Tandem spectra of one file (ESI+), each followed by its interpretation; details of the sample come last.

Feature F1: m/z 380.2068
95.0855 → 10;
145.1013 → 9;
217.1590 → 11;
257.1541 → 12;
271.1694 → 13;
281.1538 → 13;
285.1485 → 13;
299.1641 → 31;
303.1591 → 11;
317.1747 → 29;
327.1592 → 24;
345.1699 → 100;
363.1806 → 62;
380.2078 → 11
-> Ion C20H30NO6+, likely [M+NH4]+ of C20H26O6; structure open. (p = 0.96). Eluted at 7.6 min.
Peaks: 380.2078 = C20H30NO6+ (precursor); 363.1806 = C20H27O6+; 345.1699 = C20H25O5+; 327.1592 = C20H23O4+; 317.1747 = C19H25O4+; 303.1591 = C18H23O4+; 299.1641 = C19H23O3+; 285.1485 = C18H21O3+; 281.1538 = C19H21O2+; 271.1694 = C18H23O2+; 257.1541 = C17H21O2+; 217.1590 = C15H21O+; 145.1013 = C11H13+; 95.0855 = C7H11+

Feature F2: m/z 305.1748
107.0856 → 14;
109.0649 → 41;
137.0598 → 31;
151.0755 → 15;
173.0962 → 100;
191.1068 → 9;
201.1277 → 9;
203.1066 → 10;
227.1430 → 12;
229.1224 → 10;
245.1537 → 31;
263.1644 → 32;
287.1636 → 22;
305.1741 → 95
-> Composition C18H25O4+; not identified further. (p = 1.00). Eluted at 7.3 min.
Peaks: 305.1741 = C18H25O4+ (precursor); 287.1636 = C18H23O3+; 263.1644 = C16H23O3+; 245.1537 = C16H21O2+; 229.1224 = C15H17O2+; 227.1430 = C16H19O+; 203.1066 = C13H15O2+; 201.1277 = C14H17O+; 191.1068 = C12H15O2+; 173.0962 = C12H13O+; 151.0755 = C9H11O2+; 137.0598 = C8H9O2+; 109.0649 = C7H9O+; 107.0856 = C8H11+

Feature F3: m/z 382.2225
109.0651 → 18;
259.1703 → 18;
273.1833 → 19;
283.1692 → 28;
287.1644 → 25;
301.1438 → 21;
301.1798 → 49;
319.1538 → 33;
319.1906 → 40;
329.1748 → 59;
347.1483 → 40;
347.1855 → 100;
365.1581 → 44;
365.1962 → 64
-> Ion C20H32NO6+, likely [M+NH4]+ of C20H28O6; structure open. (p = 0.96). Eluted at 7.5 min.
Peaks: 365.1962 = C20H29O6+; 347.1855 = C20H27O5+; 329.1748 = C20H25O4+; 319.1906 = C19H27O4+; 319.1538 = C18H23O5+; 301.1798 = C19H25O3+; 301.1438 = C18H21O4+; 287.1644 = C18H23O3+; 283.1692 = C19H23O2+; 259.1703 = C17H23O2+; 109.0651 = C7H9O+

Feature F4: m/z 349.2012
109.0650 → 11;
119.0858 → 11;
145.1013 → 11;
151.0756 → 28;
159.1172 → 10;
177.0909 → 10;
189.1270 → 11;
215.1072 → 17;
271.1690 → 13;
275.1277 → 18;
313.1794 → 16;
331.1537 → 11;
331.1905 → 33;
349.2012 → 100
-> Composition C20H29O5+; not identified further. (p = 1.00). Eluted at 7.4 min.
Peaks: 349.2012 = C20H29O5+ (precursor); 331.1905 = C20H27O4+; 313.1794 = C20H25O3+; 275.1277 = C16H19O4+; 271.1690 = C18H23O2+; 215.1072 = C14H15O2+; 189.1270 = C13H17O+; 177.0909 = C11H13O2+; 159.1172 = C12H15+; 151.0756 = C9H11O2+; 145.1013 = C11H13+; 119.0858 = C9H11+; 109.0650 = C7H9O+

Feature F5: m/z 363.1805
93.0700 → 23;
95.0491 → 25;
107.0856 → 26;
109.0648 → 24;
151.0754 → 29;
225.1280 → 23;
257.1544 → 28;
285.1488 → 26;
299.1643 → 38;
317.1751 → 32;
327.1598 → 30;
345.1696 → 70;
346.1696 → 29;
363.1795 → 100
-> Composition C20H27O6+; not identified further. (p = 1.00). Eluted at 7.2 min.
Peaks: 363.1795 = C20H27O6+ (precursor); 345.1696 = C20H25O5+; 327.1598 = C20H23O4+; 317.1751 = C19H25O4+; 299.1643 = C19H23O3+; 285.1488 = C18H21O3+; 257.1544 = C17H21O2+; 225.1280 = C16H17O+; 151.0754 = C9H11O2+; 109.0648 = C7H9O+; 107.0856 = C8H11+; 95.0491 = C6H7O+; 93.0700 = C7H9+

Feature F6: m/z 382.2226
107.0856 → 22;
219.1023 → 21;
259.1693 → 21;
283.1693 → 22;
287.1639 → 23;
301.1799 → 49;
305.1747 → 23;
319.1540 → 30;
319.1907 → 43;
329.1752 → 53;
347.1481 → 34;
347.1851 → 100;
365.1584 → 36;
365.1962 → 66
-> Ion C20H32NO6+, likely [M+NH4]+ of C20H28O6; structure open. (p = 0.96). Eluted at 7.6 min.
Peaks: 365.1962 = C20H29O6+; 347.1851 = C20H27O5+; 329.1752 = C20H25O4+; 319.1907 = C19H27O4+; 319.1540 = C18H23O5+; 305.1747 = C18H25O4+; 301.1799 = C19H25O3+; 287.1639 = C18H23O3+; 283.1693 = C19H23O2+; 259.1693 = C17H23O2+; 219.1023 = C13H15O3+; 107.0856 = C8H11+

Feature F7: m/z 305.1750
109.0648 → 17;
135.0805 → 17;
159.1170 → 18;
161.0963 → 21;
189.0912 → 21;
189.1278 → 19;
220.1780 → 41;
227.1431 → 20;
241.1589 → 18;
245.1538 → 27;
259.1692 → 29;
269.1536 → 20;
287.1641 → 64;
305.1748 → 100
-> Composition C18H25O4+; not identified further. (p = 0.99). Eluted at 7.6 min.
Peaks: 305.1748 = C18H25O4+ (precursor); 287.1641 = C18H23O3+; 269.1536 = C18H21O2+; 259.1692 = C17H23O2+; 245.1538 = C16H21O2+; 241.1589 = C17H21O+; 227.1431 = C16H19O+; 189.1278 = C13H17O+; 189.0912 = C12H13O2+; 161.0963 = C11H13O+; 159.1170 = C12H15+; 135.0805 = C9H11O+; 109.0648 = C7H9O+

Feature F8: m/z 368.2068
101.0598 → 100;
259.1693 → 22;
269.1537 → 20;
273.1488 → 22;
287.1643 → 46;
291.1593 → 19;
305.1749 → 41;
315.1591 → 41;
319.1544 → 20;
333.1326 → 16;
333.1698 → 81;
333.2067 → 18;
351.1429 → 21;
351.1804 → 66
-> Ion C19H30NO6+, likely [M+NH4]+ of C19H26O6; structure open. (p = 0.98). Eluted at 7.2 min.
Peaks: 351.1804 = C19H27O6+; 333.1698 = C19H25O5+; 319.1544 = C18H23O5+; 315.1591 = C19H23O4+; 305.1749 = C18H25O4+; 291.1593 = C17H23O4+; 287.1643 = C18H23O3+; 273.1488 = C17H21O3+; 269.1537 = C18H21O2+; 259.1693 = C17H23O2+; 101.0598 = C5H9O2+

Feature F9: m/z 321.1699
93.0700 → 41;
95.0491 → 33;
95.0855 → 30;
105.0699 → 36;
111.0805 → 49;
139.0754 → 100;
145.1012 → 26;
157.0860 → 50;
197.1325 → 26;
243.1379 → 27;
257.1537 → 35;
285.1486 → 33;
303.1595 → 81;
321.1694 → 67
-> Composition C18H25O5+; not identified further. (p = 1.00). Eluted at 7.6 min.
Peaks: 321.1694 = C18H25O5+ (precursor); 303.1595 = C18H23O4+; 285.1486 = C18H21O3+; 257.1537 = C17H21O2+; 243.1379 = C16H19O2+; 197.1325 = C15H17+; 157.0860 = C8H13O3+; 145.1012 = C11H13+; 139.0754 = C8H11O2+; 111.0805 = C7H11O+; 105.0699 = C8H9+; 95.0855 = C7H11+; 95.0491 = C6H7O+; 93.0700 = C7H9+

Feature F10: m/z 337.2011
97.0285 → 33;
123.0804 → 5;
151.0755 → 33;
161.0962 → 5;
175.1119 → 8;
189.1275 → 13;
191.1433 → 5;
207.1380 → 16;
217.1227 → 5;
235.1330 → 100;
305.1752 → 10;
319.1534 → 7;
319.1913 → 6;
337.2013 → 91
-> Composition C19H29O5+; not identified further. (p = 1.00). Eluted at 7.2 min.
Peaks: 337.2013 = C19H29O5+ (precursor); 319.1913 = C19H27O4+; 305.1752 = C18H25O4+; 235.1330 = C14H19O3+; 217.1227 = C14H17O2+; 207.1380 = C13H19O2+; 191.1433 = C13H19O+; 189.1275 = C13H17O+; 175.1119 = C12H15O+; 161.0962 = C11H13O+; 151.0755 = C9H11O2+; 123.0804 = C8H11O+; 97.0285 = C5H5O2+

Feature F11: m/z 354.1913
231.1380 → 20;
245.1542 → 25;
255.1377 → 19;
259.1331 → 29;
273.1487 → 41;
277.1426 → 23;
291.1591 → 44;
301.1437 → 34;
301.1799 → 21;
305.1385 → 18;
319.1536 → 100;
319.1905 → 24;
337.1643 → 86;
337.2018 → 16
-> Ion C18H28NO6+, likely [M+NH4]+ of C18H24O6; structure open. (p = 0.96). Eluted at 7.2 min.
Peaks: 337.1643 = C18H25O6+; 319.1536 = C18H23O5+; 305.1385 = C17H21O5+; 301.1437 = C18H21O4+; 291.1591 = C17H23O4+; 273.1487 = C17H21O3+; 259.1331 = C16H19O3+; 255.1377 = C17H19O2+; 245.1542 = C16H21O2+; 231.1380 = C15H19O2+

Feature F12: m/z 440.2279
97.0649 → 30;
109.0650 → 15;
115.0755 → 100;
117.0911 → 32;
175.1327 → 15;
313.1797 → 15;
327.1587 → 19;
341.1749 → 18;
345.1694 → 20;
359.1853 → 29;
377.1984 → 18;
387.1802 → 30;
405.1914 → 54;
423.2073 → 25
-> Ion C22H34NO8+, likely [M+NH4]+ of C22H30O8; structure open. (p = 0.98). Eluted at 7.2 min.
Peaks: 405.1914 = C22H29O7+; 387.1802 = C22H27O6+; 359.1853 = C21H27O5+; 345.1694 = C20H25O5+; 341.1749 = C21H25O4+; 327.1587 = C20H23O4+; 313.1797 = C20H25O3+; 175.1327 = C9H19O3+; 117.0911 = C6H13O2+; 115.0755 = C6H11O2+; 109.0650 = C7H9O+; 97.0649 = C6H9O+

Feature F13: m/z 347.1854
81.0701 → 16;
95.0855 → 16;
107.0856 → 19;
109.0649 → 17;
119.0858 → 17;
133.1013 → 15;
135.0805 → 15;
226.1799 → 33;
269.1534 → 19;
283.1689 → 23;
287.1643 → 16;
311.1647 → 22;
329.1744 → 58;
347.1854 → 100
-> Composition C20H27O5+; not identified further. (p = 1.00). Eluted at 7.6 min.
Peaks: 347.1854 = C20H27O5+ (precursor); 329.1744 = C20H25O4+; 311.1647 = C20H23O3+; 287.1643 = C18H23O3+; 283.1689 = C19H23O2+; 269.1534 = C18H21O2+; 135.0805 = C9H11O+; 133.1013 = C10H13+; 119.0858 = C9H11+; 109.0649 = C7H9O+; 107.0856 = C8H11+; 95.0855 = C7H11+; 81.0701 = C6H9+

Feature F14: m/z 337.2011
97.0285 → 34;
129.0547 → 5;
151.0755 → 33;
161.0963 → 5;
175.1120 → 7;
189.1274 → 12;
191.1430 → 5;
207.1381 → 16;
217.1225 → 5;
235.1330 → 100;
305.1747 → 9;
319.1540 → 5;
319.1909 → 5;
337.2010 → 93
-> Composition C19H29O5+; not identified further. (p = 1.00). Eluted at 7.3 min.
Peaks: 337.2010 = C19H29O5+ (precursor); 319.1909 = C19H27O4+; 305.1747 = C18H25O4+; 235.1330 = C14H19O3+; 217.1225 = C14H17O2+; 207.1381 = C13H19O2+; 191.1430 = C13H19O+; 189.1274 = C13H17O+; 175.1120 = C12H15O+; 161.0963 = C11H13O+; 151.0755 = C9H11O2+; 129.0547 = C6H9O3+; 97.0285 = C5H5O2+

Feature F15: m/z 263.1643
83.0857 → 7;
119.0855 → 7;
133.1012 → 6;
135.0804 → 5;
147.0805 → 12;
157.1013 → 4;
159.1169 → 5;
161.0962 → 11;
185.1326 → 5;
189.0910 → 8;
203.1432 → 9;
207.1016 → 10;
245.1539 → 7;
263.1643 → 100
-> Composition C16H23O3+; not identified further. (p = 1.00). Eluted at 7.4 min.
Peaks: 263.1643 = C16H23O3+ (precursor); 245.1539 = C16H21O2+; 207.1016 = C12H15O3+; 203.1432 = C14H19O+; 189.0910 = C12H13O2+; 185.1326 = C14H17+; 161.0962 = C11H13O+; 159.1169 = C12H15+; 157.1013 = C12H13+; 147.0805 = C10H11O+; 135.0804 = C9H11O+; 133.1012 = C10H13+; 119.0855 = C9H11+; 83.0857 = C6H11+

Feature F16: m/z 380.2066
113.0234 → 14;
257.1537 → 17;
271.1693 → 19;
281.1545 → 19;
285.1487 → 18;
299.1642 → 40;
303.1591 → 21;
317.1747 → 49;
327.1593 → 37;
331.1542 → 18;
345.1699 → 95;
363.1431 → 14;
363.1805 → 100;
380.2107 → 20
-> Ion C20H30NO6+, likely [M+NH4]+ of C20H26O6; structure open. (p = 0.97). Eluted at 7.5 min.
Peaks: 380.2107 = C20H30NO6+ (precursor); 363.1805 = C20H27O6+; 345.1699 = C20H25O5+; 331.1542 = C19H23O5+; 327.1593 = C20H23O4+; 317.1747 = C19H25O4+; 303.1591 = C18H23O4+; 299.1642 = C19H23O3+; 285.1487 = C18H21O3+; 281.1545 = C19H21O2+; 271.1693 = C18H23O2+; 257.1537 = C17H21O2+; 113.0234 = C5H5O3+

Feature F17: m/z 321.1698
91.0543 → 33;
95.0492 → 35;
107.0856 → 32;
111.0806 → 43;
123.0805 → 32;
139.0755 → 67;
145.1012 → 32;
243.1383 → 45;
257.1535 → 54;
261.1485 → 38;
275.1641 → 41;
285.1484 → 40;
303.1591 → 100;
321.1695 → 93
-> Composition C18H25O5+; not identified further. (p = 1.00). Eluted at 7.3 min.
Peaks: 321.1695 = C18H25O5+ (precursor); 303.1591 = C18H23O4+; 285.1484 = C18H21O3+; 275.1641 = C17H23O3+; 261.1485 = C16H21O3+; 257.1535 = C17H21O2+; 243.1383 = C16H19O2+; 145.1012 = C11H13+; 139.0755 = C8H11O2+; 123.0805 = C8H11O+; 111.0806 = C7H11O+; 107.0856 = C8H11+; 95.0492 = C6H7O+; 91.0543 = C7H7+

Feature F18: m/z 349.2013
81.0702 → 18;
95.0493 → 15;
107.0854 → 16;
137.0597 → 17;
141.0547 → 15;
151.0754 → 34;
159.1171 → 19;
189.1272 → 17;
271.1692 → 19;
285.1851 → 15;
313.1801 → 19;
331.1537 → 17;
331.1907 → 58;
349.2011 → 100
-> Composition C20H29O5+; not identified further. (p = 1.00). Eluted at 7.5 min.
Peaks: 349.2011 = C20H29O5+ (precursor); 331.1907 = C20H27O4+; 313.1801 = C20H25O3+; 285.1851 = C19H25O2+; 271.1692 = C18H23O2+; 189.1272 = C13H17O+; 159.1171 = C12H15+; 151.0754 = C9H11O2+; 141.0547 = C7H9O3+; 137.0597 = C8H9O2+; 107.0854 = C8H11+; 95.0493 = C6H7O+; 81.0702 = C6H9+

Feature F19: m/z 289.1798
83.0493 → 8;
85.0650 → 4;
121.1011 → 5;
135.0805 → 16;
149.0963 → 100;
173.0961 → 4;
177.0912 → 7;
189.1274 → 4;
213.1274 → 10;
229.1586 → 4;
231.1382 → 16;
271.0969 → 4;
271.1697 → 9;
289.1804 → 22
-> Composition C18H25O3+; not identified further. (p = 1.00). Eluted at 7.4 min.
Peaks: 289.1804 = C18H25O3+ (precursor); 271.1697 = C18H23O2+; 231.1382 = C15H19O2+; 213.1274 = C15H17O+; 189.1274 = C13H17O+; 177.0912 = C11H13O2+; 173.0961 = C12H13O+; 149.0963 = C10H13O+; 135.0805 = C9H11O+; 121.1011 = C9H13+; 85.0650 = C5H9O+; 83.0493 = C5H7O+

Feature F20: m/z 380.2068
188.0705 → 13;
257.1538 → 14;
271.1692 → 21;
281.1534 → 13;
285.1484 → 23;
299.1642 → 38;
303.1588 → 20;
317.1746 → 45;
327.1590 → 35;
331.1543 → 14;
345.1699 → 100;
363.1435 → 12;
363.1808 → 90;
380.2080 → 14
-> Ion C20H30NO6+, likely [M+NH4]+ of C20H26O6; structure open. (p = 0.97). Eluted at 7.3 min.
Peaks: 380.2080 = C20H30NO6+ (precursor); 363.1808 = C20H27O6+; 345.1699 = C20H25O5+; 331.1543 = C19H23O5+; 327.1590 = C20H23O4+; 317.1746 = C19H25O4+; 303.1588 = C18H23O4+; 299.1642 = C19H23O3+; 285.1484 = C18H21O3+; 281.1534 = C19H21O2+; 271.1692 = C18H23O2+; 257.1538 = C17H21O2+; 188.0705 = C11H10NO2+

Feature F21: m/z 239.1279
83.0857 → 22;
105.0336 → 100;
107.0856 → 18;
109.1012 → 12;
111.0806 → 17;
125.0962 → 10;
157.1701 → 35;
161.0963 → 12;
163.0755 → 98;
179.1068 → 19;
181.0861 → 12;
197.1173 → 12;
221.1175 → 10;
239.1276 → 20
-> Ion C13H19O4+, likely [M+H]+ of C13H18O4; structure open. Likely class: Benzene and substituted derivatives. (p = 0.98). Eluted at 7.3 min.
Peaks: 239.1276 = C13H19O4+ (precursor); 221.1175 = C13H17O3+; 197.1173 = C11H17O3+; 181.0861 = C10H13O3+; 179.1068 = C11H15O2+; 163.0755 = C10H11O2+; 161.0963 = C11H13O+; 125.0962 = C8H13O+; 111.0806 = C7H11O+; 109.1012 = C8H13+; 107.0856 = C8H11+; 105.0336 = C7H5O+; 83.0857 = C6H11+

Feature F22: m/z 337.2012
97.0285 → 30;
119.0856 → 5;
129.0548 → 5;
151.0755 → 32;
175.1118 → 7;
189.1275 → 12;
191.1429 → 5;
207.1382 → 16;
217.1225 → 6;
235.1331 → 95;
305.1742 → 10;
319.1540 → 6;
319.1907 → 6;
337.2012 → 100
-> Ion C19H29O5+, likely [M+H]+ of C19H28O5; structure open. (p = 0.84). Eluted at 7.4 min.
Peaks: 337.2012 = C19H29O5+ (precursor); 319.1907 = C19H27O4+; 305.1742 = C18H25O4+; 235.1331 = C14H19O3+; 217.1225 = C14H17O2+; 207.1382 = C13H19O2+; 191.1429 = C13H19O+; 189.1275 = C13H17O+; 175.1118 = C12H15O+; 151.0755 = C9H11O2+; 129.0548 = C6H9O3+; 119.0856 = C9H11+; 97.0285 = C5H5O2+

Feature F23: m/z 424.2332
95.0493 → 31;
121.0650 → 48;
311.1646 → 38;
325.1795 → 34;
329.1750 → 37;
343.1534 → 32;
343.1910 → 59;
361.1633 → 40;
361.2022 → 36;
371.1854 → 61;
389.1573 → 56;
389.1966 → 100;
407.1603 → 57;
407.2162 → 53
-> Ion C22H34NO7+, likely [M+NH4]+ of C22H30O7; structure open. (p = 0.95). Eluted at 7.3 min.
Peaks: 389.1966 = C22H29O6+; 371.1854 = C22H27O5+; 361.2022 = C21H29O5+; 343.1910 = C21H27O4+; 343.1534 = C20H23O5+; 329.1750 = C20H25O4+; 325.1795 = C21H25O3+; 311.1646 = C20H23O3+; 121.0650 = C8H9O+; 95.0493 = C6H7O+

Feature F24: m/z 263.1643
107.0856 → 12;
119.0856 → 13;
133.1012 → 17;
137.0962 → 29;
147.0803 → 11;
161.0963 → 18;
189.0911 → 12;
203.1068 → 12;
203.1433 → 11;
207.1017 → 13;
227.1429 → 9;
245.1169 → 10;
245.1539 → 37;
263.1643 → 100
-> Composition C16H23O3+; not identified further. (p = 1.00). Eluted at 7.6 min.
Peaks: 263.1643 = C16H23O3+ (precursor); 245.1539 = C16H21O2+; 227.1429 = C16H19O+; 207.1017 = C12H15O3+; 203.1433 = C14H19O+; 203.1068 = C13H15O2+; 189.0911 = C12H13O2+; 161.0963 = C11H13O+; 147.0803 = C10H11O+; 137.0962 = C9H13O+; 133.1012 = C10H13+; 119.0856 = C9H11+; 107.0856 = C8H11+

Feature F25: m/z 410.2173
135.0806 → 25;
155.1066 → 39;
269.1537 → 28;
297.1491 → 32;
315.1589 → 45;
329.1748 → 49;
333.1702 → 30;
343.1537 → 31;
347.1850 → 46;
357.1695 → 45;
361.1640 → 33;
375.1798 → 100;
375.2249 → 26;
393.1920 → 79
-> Composition C21H32NO7+; not identified further. (p = 1.00). Eluted at 7.6 min.
Peaks: 393.1920 = C21H29O7+; 375.1798 = C21H27O6+; 361.1640 = C20H25O6+; 357.1695 = C21H25O5+; 347.1850 = C20H27O5+; 343.1537 = C20H23O5+; 333.1702 = C19H25O5+; 329.1748 = C20H25O4+; 315.1589 = C19H23O4+; 297.1491 = C19H21O3+; 269.1537 = C18H21O2+; 155.1066 = C9H15O2+; 135.0806 = C9H11O+

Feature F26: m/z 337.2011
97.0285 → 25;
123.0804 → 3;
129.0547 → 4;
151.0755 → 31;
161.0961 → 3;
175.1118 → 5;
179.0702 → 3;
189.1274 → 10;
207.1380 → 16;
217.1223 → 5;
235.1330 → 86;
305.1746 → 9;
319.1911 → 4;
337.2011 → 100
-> Ion C19H29O5+, likely [M+H]+ of C19H28O5; structure open. (p = 0.83). Eluted at 7.7 min.
Peaks: 337.2011 = C19H29O5+ (precursor); 319.1911 = C19H27O4+; 305.1746 = C18H25O4+; 235.1330 = C14H19O3+; 217.1223 = C14H17O2+; 207.1380 = C13H19O2+; 189.1274 = C13H17O+; 175.1118 = C12H15O+; 151.0755 = C9H11O2+; 129.0547 = C6H9O3+; 97.0285 = C5H5O2+

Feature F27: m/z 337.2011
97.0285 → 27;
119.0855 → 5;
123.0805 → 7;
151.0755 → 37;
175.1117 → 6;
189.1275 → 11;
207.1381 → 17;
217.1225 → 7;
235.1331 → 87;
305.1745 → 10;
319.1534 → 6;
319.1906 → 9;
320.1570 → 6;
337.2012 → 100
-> Ion C19H29O5+, likely [M+H]+ of C19H28O5; structure open. (p = 0.82). Eluted at 7.5 min.
Peaks: 337.2012 = C19H29O5+ (precursor); 319.1906 = C19H27O4+; 305.1745 = C18H25O4+; 235.1331 = C14H19O3+; 217.1225 = C14H17O2+; 207.1381 = C13H19O2+; 189.1275 = C13H17O+; 175.1117 = C12H15O+; 151.0755 = C9H11O2+; 123.0805 = C8H11O+; 119.0855 = C9H11+; 97.0285 = C5H5O2+

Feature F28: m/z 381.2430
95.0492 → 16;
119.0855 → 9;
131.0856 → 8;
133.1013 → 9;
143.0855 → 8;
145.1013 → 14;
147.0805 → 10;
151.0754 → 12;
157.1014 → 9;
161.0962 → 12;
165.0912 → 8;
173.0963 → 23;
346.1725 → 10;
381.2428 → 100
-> Composition C25H33O3+; not identified further. (p = 0.96). Eluted at 7.6 min.
Peaks: 381.2428 = C25H33O3+ (precursor); 173.0963 = C12H13O+; 165.0912 = C10H13O2+; 161.0962 = C11H13O+; 157.1014 = C12H13+; 151.0754 = C9H11O2+; 147.0805 = C10H11O+; 145.1013 = C11H13+; 143.0855 = C11H11+; 133.1013 = C10H13+; 131.0856 = C10H11+; 119.0855 = C9H11+; 95.0492 = C6H7O+

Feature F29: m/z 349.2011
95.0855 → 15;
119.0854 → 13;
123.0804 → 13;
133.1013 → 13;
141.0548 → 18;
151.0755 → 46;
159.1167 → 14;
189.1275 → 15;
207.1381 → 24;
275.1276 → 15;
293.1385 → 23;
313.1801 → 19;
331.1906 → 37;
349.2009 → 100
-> Composition C20H29O5+; not identified further. (p = 1.00). Eluted at 7.6 min.
Peaks: 349.2009 = C20H29O5+ (precursor); 331.1906 = C20H27O4+; 313.1801 = C20H25O3+; 293.1385 = C16H21O5+; 275.1276 = C16H19O4+; 207.1381 = C13H19O2+; 189.1275 = C13H17O+; 159.1167 = C12H15+; 151.0755 = C9H11O2+; 141.0548 = C7H9O3+; 133.1013 = C10H13+; 123.0804 = C8H11O+; 119.0854 = C9H11+; 95.0855 = C7H11+

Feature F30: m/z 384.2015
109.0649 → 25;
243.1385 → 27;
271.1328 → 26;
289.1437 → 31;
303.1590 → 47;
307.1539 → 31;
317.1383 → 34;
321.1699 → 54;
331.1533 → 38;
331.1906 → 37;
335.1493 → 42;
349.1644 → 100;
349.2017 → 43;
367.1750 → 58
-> Ion C19H30NO7+, likely [M+NH4]+ of C19H26O7; structure open. (p = 0.90). Eluted at 7.2 min.
Peaks: 367.1750 = C19H27O7+; 349.1644 = C19H25O6+; 335.1493 = C18H23O6+; 331.1533 = C19H23O5+; 321.1699 = C18H25O5+; 317.1383 = C18H21O5+; 307.1539 = C17H23O5+; 303.1590 = C18H23O4+; 289.1437 = C17H21O4+; 271.1328 = C17H19O3+; 243.1385 = C16H19O2+; 109.0649 = C7H9O+

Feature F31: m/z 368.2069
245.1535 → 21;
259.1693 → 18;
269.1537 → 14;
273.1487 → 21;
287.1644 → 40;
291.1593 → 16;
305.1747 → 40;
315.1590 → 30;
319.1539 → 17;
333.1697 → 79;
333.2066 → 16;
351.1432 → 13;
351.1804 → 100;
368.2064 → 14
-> Ion C19H30NO6+, likely [M+NH4]+ of C19H26O6; structure open. (p = 0.97). Eluted at 7.5 min.
Peaks: 368.2064 = C19H30NO6+ (precursor); 351.1804 = C19H27O6+; 333.1697 = C19H25O5+; 319.1539 = C18H23O5+; 315.1590 = C19H23O4+; 305.1747 = C18H25O4+; 291.1593 = C17H23O4+; 287.1644 = C18H23O3+; 273.1487 = C17H21O3+; 269.1537 = C18H21O2+; 259.1693 = C17H23O2+; 245.1535 = C16H21O2+

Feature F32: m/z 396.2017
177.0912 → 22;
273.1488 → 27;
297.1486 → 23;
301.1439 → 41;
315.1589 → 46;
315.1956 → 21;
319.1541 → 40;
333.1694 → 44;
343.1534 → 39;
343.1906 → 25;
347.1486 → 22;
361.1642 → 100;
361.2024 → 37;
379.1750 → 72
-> Ion C20H30NO7+, likely [M+NH4]+ of C20H26O7; structure open. (p = 0.90). Eluted at 7.3 min.
Peaks: 379.1750 = C20H27O7+; 361.1642 = C20H25O6+; 347.1486 = C19H23O6+; 343.1534 = C20H23O5+; 333.1694 = C19H25O5+; 319.1541 = C18H23O5+; 315.1589 = C19H23O4+; 301.1439 = C18H21O4+; 297.1486 = C19H21O3+; 273.1488 = C17H21O3+; 177.0912 = C11H13O2+

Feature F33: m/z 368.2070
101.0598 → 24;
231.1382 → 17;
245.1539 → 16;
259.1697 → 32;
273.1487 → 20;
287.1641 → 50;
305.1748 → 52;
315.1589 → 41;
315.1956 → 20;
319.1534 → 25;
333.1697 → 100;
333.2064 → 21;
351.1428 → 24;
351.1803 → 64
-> Ion C19H30NO6+, likely [M+NH4]+ of C19H26O6; structure open. (p = 0.95). Eluted at 7.3 min.
Peaks: 351.1803 = C19H27O6+; 333.1697 = C19H25O5+; 319.1534 = C18H23O5+; 315.1589 = C19H23O4+; 305.1748 = C18H25O4+; 287.1641 = C18H23O3+; 273.1487 = C17H21O3+; 259.1697 = C17H23O2+; 245.1539 = C16H21O2+; 231.1382 = C15H19O2+; 101.0598 = C5H9O2+

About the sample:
Source given for the study: Ocean Environmental Samples
MS platform: Q Exactive
Method: Q Exactive LC-MS
Dataset: 220420 PlumesBlooms EnvMetabOrbi
